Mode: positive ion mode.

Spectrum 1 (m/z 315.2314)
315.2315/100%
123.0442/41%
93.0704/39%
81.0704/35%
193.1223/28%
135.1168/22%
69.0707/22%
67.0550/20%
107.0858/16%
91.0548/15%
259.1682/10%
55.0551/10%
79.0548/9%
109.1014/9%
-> Likely formula C21H30O2 ([M+H]+, ion C21H31O2+). Confidence 0.97. RT = 1.9 min.
Structure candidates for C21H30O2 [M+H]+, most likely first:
- 0.16 delta9-Tetrahydrocannabinol, CCCCCc1cc(O)c2c(c1)OC(C)(C)C1CCC(C)=CC21
- 0.14 Cannabidiol, C=C(C)C1CCC(C)=CC1c1c(O)cc(CCCCC)cc1O
- 0.04 C=C(C)C1CC(C)C=CC1c1c(O)cc(CCCCC)cc1O
- 0.04 C=C(C)C1CCC=C(C)C1c1c(O)cc(CCCCC)cc1O
- 0.62 not listed

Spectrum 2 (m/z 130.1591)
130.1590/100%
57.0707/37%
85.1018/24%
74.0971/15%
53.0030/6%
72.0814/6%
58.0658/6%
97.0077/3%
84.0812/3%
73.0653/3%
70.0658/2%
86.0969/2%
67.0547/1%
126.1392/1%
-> Ion formula C8H20N+; adduct and structure open. Confidence 0.97. RT = 1.9 min

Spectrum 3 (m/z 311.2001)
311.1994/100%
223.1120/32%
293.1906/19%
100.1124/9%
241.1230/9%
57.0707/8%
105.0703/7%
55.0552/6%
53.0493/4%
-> Ion formula C21H27O2+; adduct and structure open. Confidence 0.98. RT = 1.9 min

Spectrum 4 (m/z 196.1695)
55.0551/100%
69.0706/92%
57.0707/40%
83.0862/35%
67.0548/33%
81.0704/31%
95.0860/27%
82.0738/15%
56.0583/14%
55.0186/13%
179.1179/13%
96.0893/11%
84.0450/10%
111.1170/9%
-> Ion formula C12H22NO+; adduct and structure open. Confidence 1.00. RT = 1.9 min

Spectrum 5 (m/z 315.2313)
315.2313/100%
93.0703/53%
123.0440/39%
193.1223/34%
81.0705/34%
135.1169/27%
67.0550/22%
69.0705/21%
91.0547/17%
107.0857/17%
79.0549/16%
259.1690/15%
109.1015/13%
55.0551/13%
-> Likely formula C21H30O2 ([M+H]+, ion C21H31O2+). Confidence 0.97. RT = 2.0 min.
Structure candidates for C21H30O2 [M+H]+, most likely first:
- 0.16 delta9-Tetrahydrocannabinol, CCCCCc1cc(O)c2c(c1)OC(C)(C)C1CCC(C)=CC21
- 0.14 Cannabidiol, C=C(C)C1CCC(C)=CC1c1c(O)cc(CCCCC)cc1O
- 0.04 C=C(C)C1CC(C)C=CC1c1c(O)cc(CCCCC)cc1O
- 0.04 C=C(C)C1CCC=C(C)C1c1c(O)cc(CCCCC)cc1O
- 0.62 not listed

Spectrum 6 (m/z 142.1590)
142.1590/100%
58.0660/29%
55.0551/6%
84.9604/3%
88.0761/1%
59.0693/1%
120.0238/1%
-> Ion formula C9H20N+; adduct and structure open. Confidence 0.99. RT = 2.0 min

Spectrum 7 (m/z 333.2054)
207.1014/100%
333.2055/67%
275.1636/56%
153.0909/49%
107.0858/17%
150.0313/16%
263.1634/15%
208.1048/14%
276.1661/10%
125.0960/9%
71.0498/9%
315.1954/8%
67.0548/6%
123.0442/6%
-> Likely formula C20H28O4 ([M+H]+, ion C20H29O4+). Confidence 0.97. RT = 2.0 min.
Structure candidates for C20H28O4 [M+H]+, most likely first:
- 0.53 Cannabichromanon, CCCCCc1cc(O)c2c(c1)OC(C)(C)C(CCC(C)=O)C2=O
- 0.47 not listed

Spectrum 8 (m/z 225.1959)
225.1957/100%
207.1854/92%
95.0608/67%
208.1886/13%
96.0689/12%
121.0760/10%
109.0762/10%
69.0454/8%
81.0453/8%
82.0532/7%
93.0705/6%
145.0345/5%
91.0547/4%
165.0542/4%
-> Likely formula C13H24N2O ([M+H]+, ion C13H25N2O+). Confidence 0.97. RT = 2.0 min.
Structure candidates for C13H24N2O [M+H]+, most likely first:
- 0.31 1-(1H-imidazol-2-yl)decan-1-ol, CCCCCCCCCC(O)c1ncc[nH]1
- 0.69 not listed

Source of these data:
Source given for the study: Water
Preparation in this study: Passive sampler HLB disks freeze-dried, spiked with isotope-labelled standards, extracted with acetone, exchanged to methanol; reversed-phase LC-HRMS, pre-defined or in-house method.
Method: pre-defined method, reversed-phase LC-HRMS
Material: drinking water passive sampler extract
Repository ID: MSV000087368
